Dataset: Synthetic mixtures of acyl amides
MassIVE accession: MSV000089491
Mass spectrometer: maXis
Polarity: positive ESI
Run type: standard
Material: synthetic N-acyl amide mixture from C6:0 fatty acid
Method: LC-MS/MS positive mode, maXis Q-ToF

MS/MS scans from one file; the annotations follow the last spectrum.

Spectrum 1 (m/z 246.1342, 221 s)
strong (>30%): 84.0448 [C4H6NO+] 102.0551 [C4H8NO2+] 130.0501 [C5H8NO3+] 148.0613 [C5H10NO4+ loss of C6H10O]
medium (5-30%): 99.0814 131.0568 202.0511
weak (<5%): 103.0579 112.1146 131.9735 149.0620 200.0852
Spectrum 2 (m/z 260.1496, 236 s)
strong (>30%): 98.0599 [C5H8NO+] 116.0709 [C5H10NO2+] 144.0655 [C6H10NO3+]
medium (5-30%): 99.0629 145.0686 162.0766 [C6H12NO4+ loss of C6H10O]
Spectrum 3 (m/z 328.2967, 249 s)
strong (>30%): 142.1228 [C8H16NO+] 156.1383 [C9H18NO+] 328.2968 [precursor]
medium (5-30%): 99.0806 [C6H11O+] 157.1412 170.1530 [C10H20NO+] 213.1929 311.2705 [C18H35N2O2+ loss of NH3]
weak (<5%): 112.1104 143.1270 155.1530 230.2198 310.2803
Spectrum 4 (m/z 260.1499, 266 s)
strong (>30%): 84.0443 [C4H6NO+] 116.0701 [C5H10NO2+] 130.0500 [C5H8NO3+] 162.0761 [C6H12NO4+ loss of C6H10O]
medium (5-30%): 98.0604 [C5H8NO+] 99.0671 117.0714 131.0520 144.0675 145.0500 [C6H9O4+]
weak (<5%): 102.0554
Spectrum 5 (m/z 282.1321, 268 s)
strong (>30%): 136.0756 [C8H10NO+] 165.0546 [C9H9O3+]
medium (5-30%): 91.0542 [C7H7+] 119.0488 [C8H7O+] 123.0437 [C7H7O2+] 137.0792 147.0441 [C9H7O2+] 182.0822
weak (<5%): 95.0498 124.0464 148.0462 166.0583
Spectrum 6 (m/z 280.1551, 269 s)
strong (>30%): 136.0757 [C8H10NO+ tyrosine immonium] 165.0549 [C9H9O3+]
medium (5-30%): 91.0542 [C7H7+ benzyl/tropylium] 119.0491 [C8H7O+] 123.0440 [C7H7O2+] 137.0788 147.0443 [C9H7O2+] 182.0815 [C9H12NO3+ loss of C6H10O]
weak (<5%): 95.0492 [C6H7O+] 166.0584
Spectrum 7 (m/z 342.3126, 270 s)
strong (>30%): 156.1386 [C9H18NO+]
medium (5-30%): 99.0805 [C6H11O+] 157.1416 170.1543 [C10H20NO+] 342.3127 [precursor]
weak (<5%): 128.1072 227.2123 244.2396
Spectrum 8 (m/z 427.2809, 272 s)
strong (>30%): 116.0705 [C5H10NO2+] 214.1441 [C11H20NO3+]
medium (5-30%): 99.0803 [C6H11O+] 117.0739 168.1386 [C10H18NO+] 215.1474
weak (<5%): 196.1332
Spectrum 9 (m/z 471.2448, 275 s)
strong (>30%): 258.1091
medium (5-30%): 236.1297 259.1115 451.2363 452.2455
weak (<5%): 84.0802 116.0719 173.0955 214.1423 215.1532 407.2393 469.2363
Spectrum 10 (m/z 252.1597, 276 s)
strong (>30%): 137.0596 [C8H9O2+]
medium (5-30%): 91.0546 [C7H7+ benzyl/tropylium] 119.0483 [C8H7O+] 138.0629
weak (<5%): 92.0567 154.0871 [C8H12NO2+ loss of C6H10O]
Spectrum 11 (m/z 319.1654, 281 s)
strong (>30%): 157.0766 [C10H9N2+] 158.0603 [C10H8NO+] 175.0867 [C10H11N2O+]
medium (5-30%): 130.0652 [C9H8N+] 132.0444 [C8H6NO+] 176.0899 203.0821 [C11H11N2O2+] 221.0927 [C11H13N2O3+ loss of C6H10O]
weak (<5%): 131.0678 159.0634 204.0654 222.0936
Spectrum 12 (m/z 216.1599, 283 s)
strong (>30%): 86.0601 [C4H8NO+] 101.0600 [C5H9O2+]
medium (5-30%): 87.0636 100.0758 [C5H10NO+] 102.0634 118.0856 [C5H12NO2+ loss of C6H10O]
weak (<5%): 99.0807
Spectrum 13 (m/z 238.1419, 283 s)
strong (>30%): 121.0646 [C8H9O+]
medium (5-30%): 91.0542 [C7H7+] 93.0710 95.0497 [C6H7O+] 103.0537 [C8H7+] 105.0449 122.0704 238.1445
weak (<5%): 77.0377 92.0560
Spectrum 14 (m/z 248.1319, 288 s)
strong (>30%): 104.0529 [C4H10NS+] 133.0316 [C5H9O2S+] 150.0584 [C5H12NO2S+ loss of C6H10O] 154.1225 [C9H16NO+ loss of C2H6O2S]
medium (5-30%): 99.0805 [C6H11O+] 102.0549 [C4H8NO2+] 124.1120 [C8H14N+] 200.1285 [C10H18NO3+ loss of CH4S]
weak (<5%): 87.0269 [C4H7S+] 106.0486 134.0348 135.0274 151.0609 201.1312
Spectrum 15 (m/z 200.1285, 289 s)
strong (>30%): 124.1119 [C8H14N+ loss of C2H4O3] 154.1229 [C9H16NO+ loss of CH2O2] 200.1284 [precursor]
medium (5-30%): 99.0798 [C6H11O+] 106.9912 123.0806 [C8H11O+ loss of C2H7NO2] 125.1155 130.0630 155.1276
weak (<5%): 98.0959 [C6H12N+] 157.0768
Spectrum 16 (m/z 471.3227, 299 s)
strong (>30%): 121.0648 [C8H9O+] 138.0914 [C8H12NO+] 236.1651 [C14H22NO2+]
medium (5-30%): 122.0680 139.0946 237.1684
weak (<5%): 99.0802
Spectrum 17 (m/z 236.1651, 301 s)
strong (>30%): 121.0647 [C8H9O+]
medium (5-30%): 91.0546 [C7H7+] 93.0700 [C7H9+] 103.0541 [C8H7+] 105.0445 122.0681
weak (<5%): 77.0387 [C6H5+]
Spectrum 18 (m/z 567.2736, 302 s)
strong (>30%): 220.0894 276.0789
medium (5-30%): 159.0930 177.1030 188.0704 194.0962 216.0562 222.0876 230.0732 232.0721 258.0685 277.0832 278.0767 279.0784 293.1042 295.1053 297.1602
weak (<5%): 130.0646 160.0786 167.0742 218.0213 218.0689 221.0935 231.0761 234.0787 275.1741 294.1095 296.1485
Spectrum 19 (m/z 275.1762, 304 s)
strong (>30%): 160.0759 [C10H10NO+]
medium (5-30%): 132.0443 [C8H6NO+] 132.0807 [C9H10N+] 142.0650 [C10H8N+] 159.0919 [C10H11N2+] 161.0793 177.1028 [C10H13N2O+ loss of C6H10O]
weak (<5%): 118.0649 130.0649
Spectrum 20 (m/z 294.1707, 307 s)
strong (>30%): 136.0757 [C8H10NO+] 137.0599 [C8H9O2+]
medium (5-30%): 119.0487 [C8H7O+] 147.0437 [C9H7O2+] 179.0698 [C10H11O3+] 196.0970 [C10H14NO3+ loss of C6H10O]
weak (<5%): 91.0539 138.0632 178.0318 180.0749
Spectrum 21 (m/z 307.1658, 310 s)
strong (>30%): 120.0447 [C7H6NO+] 146.0603 [C9H8NO+] 174.0548 [C10H8NO2+]
medium (5-30%): 94.0653 [C6H8N+] 99.0805 [C6H11O+] 116.1064 [C6H14NO+] 118.0649 [C8H8N+] 132.0445 [C8H6NO+] 136.0763 [C8H10NO+] 147.0637 150.0539 [C8H8NO2+] 158.0589 192.0657 [C10H10NO3+]
weak (<5%): 88.0392 95.0689 99.0073 [C4H3O3+] 105.0447 130.0642 163.0855 175.0580 193.0671 209.0920 [C10H13N2O3+ loss of C6H10O] 218.1169
Spectrum 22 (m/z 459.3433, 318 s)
strong (>30%): 86.0964 [C5H12N+] 132.1017 [C6H14NO2+] 230.1753 [C12H24NO3+]
medium (5-30%): 99.0804 [C6H11O+] 133.1050 184.1697 [C11H22NO+]
weak (<5%): 212.1651 [C12H22NO2+] 231.1786

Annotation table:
1 (246.1342): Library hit: Glu-C6:0; C11H19NO5; [M+H]+; CCCCCC(=O)NC(CCC(=O)O)C(=O)O.
2 (260.1496): Ion C12H22NO5+, likely [M+H]+ of C12H21NO5; structure open. Likely class: Carboxylic acids and derivatives.
3 (328.2967): Composition C18H38N3O2+; not identified further.
4 (260.1499): Ion C12H22NO5+, likely [M+H]+ of C12H21NO5; structure open. Likely class: Carboxylic acids and derivatives. Confidence 1.00.
Chance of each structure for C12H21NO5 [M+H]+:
0.10 2-(hexanoylamino)-5-methoxy-5-oxopentanoic acid, CCCCCC(=O)NC(CCC(=O)OC)C(=O)O
0.90 other
5 (282.1321): Ion C12H21NNaO5+, likely [M+Na]+ of C12H21NO5; structure open. Likely class: Carboxylic acids and derivatives. Another ion of the same compound would help confirm this.
6 (280.1551): [M+H]+ of C15H21NO4; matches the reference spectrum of CCCCCC(=O)NC(Cc1ccc(O)cc1)C(=O)O.
7 (342.3126): Ion C19H40N3O2+, likely [M+H]+ of C19H39N3O2; structure open. Confidence 0.99.
8 (427.2809): Composition C22H39N2O6+; not identified further. Likely class: Carboxylic acids and derivatives.
9 (471.2448): Unassigned.
10 (252.1597): C14H21NO3, [M+H]+, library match (level 2). SMILES CCCCCC(=O)NCCc1ccc(O)c(O)c1
11 (319.1654): Ion C17H23N2O4+, likely [M+H]+ of C17H22N2O4; structure open. Confidence 0.93.
12 (216.1599): Ion C11H22NO3+, likely [M+H]+ of C11H21NO3; structure open. Likely class: Carboxylic acids and derivatives.
Chance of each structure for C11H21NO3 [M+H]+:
0.16 Val-C6:0, CCCCCC(=O)NC(C(=O)O)C(C)C
0.84 other
13 (238.1419): Ion C11H21NNaO3+, likely [M+Na]+ of C11H21NO3; structure open. Another ion of the same compound would help confirm this.
14 (248.1319): Level 2: Met-C6:0 | C11H21NO3S | [M+H]+ | CCCCCC(=O)NC(CCSC)C(=O)O
15 (200.1285): Composition C10H18NO3+; not identified further. Likely class: Carboxylic acids and derivatives.
16 (471.3227): Composition C28H43N2O4+; not identified further. Likely class: Phenols. Confidence 0.99.
17 (236.1651): Composition C14H22NO2+; not identified further. Likely class: Phenols.
18 (567.2736): Unknown.
19 (275.1762): Ion C16H23N2O2+, likely [M+H]+ of C16H22N2O2; structure open. Likely class: Indoles and derivatives.
20 (294.1707): Composition C16H24NO4+; not identified further. Likely class: Carboxylic acids and derivatives. Confidence 1.00.
21 (307.1658): Ion C16H23N2O4+, likely [M+H]+ of C16H22N2O4; structure open. Confidence 0.78.
22 (459.3433): Composition C24H47N2O6+; not identified further. Likely class: Carboxylic acids and derivatives.
